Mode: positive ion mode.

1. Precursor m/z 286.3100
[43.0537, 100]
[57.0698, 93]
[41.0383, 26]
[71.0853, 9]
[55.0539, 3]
The ion is C18H40NO+. RT 6.3 min.

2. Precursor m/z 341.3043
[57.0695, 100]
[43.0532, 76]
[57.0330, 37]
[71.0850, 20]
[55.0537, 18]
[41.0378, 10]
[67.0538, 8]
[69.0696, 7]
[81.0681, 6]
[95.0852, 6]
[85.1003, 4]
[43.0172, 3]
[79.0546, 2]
Main product ions: 57.0695 C4H9+, 57.0330 C3H5O+, 43.0532 C3H7+. Ion C21H41O3+, likely [M+H]+ of C21H40O3; structure open. RT 6.4 min.
Possible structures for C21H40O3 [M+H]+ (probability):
- Glycidyl stearate, CCCCCCCCCCCCCCCCCC(=O)OCC1CO1 0.33
- oxiran-2-ylmethyl 16-methylheptadecanoate, CC(C)CCCCCCCCCCCCCCC(=O)OCC1CO1 0.04
- oxiran-2-ylmethyl 2-octyldecanoate, CCCCCCCCC(CCCCCCCC)C(=O)OCC1CO1 0.04
- other 0.59

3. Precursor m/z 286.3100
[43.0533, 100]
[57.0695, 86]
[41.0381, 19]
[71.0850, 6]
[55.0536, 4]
Fragment formulas: 57.0695 C4H9+, 43.0533 C3H7+, 41.0381 C3H5+. The ion is C18H40NO+. RT 6.3 min.

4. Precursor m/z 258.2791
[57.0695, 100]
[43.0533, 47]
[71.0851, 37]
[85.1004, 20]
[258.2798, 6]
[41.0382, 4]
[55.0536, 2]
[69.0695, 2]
The ion is C16H36NO+. RT 6.4 min.

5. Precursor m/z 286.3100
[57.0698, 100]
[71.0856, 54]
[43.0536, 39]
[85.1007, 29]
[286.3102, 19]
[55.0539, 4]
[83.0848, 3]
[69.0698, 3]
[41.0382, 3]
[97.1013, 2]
Assigned ions: 71.0856 C5H11+, 57.0698 C4H9+, 43.0536 C3H7+. The ion is C18H40NO+. RT 6.4 min.

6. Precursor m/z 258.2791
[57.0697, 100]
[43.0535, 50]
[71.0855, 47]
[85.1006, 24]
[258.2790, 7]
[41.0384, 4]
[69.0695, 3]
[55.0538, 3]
The ion is C16H36NO+. RT 6.3 min.

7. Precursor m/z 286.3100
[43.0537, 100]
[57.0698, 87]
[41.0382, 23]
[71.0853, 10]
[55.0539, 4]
The ion is C18H40NO+. RT 6.3 min.

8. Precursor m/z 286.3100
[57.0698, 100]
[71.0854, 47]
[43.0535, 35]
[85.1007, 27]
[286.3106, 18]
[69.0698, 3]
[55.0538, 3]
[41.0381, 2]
The ion is C18H40NO+. RT 6.3 min.

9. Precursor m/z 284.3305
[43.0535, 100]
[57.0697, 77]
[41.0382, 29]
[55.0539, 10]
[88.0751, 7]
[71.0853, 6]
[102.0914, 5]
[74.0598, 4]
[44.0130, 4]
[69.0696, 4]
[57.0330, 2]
The ion is C19H42N+. Likely class: Organonitrogen compounds. RT 6.3 min.

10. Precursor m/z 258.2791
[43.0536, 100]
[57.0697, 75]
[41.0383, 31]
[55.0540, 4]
The ion is C16H36NO+. RT 6.4 min.

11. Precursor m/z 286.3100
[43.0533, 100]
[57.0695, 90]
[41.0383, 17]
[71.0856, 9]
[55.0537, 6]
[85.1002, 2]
The ion is C18H40NO+. RT 6.4 min.

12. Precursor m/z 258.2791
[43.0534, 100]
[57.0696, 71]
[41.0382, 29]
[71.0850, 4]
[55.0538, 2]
The ion is C16H36NO+. RT 6.3 min.

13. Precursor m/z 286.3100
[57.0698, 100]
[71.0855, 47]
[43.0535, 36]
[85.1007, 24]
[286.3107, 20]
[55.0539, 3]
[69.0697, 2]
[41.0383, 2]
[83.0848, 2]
The ion is C18H40NO+. RT 6.3 min.

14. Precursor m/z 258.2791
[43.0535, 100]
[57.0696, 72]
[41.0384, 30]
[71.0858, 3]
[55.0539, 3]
Fragment formulas: 57.0696 C4H9+, 43.0535 C3H7+, 41.0384 C3H5+. The ion is C16H36NO+. RT 6.3 min.

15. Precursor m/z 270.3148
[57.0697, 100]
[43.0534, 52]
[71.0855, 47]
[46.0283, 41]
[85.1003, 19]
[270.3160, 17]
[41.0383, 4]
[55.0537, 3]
The ion is C18H40N+. Likely class: Organonitrogen compounds. RT 6.3 min.

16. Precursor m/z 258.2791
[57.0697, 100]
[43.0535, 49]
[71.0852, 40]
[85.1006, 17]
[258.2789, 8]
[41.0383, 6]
The ion is C16H36NO+. RT 6.4 min.

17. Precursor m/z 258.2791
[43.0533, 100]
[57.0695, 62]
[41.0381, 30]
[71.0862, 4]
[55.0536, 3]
Fragment formulas: 57.0695 C4H9+, 43.0533 C3H7+, 41.0381 C3H5+. The ion is C16H36NO+. RT 6.4 min.

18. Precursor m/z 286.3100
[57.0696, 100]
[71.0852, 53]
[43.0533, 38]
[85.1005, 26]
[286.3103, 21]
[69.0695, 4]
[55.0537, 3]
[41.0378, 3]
Main product ions: 71.0852 C5H11+, 57.0696 C4H9+, 43.0533 C3H7+. The ion is C18H40NO+. RT 6.3 min.

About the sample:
Acquired on: 6540 Q-TOF LC/MS
Run type: blank
Dataset: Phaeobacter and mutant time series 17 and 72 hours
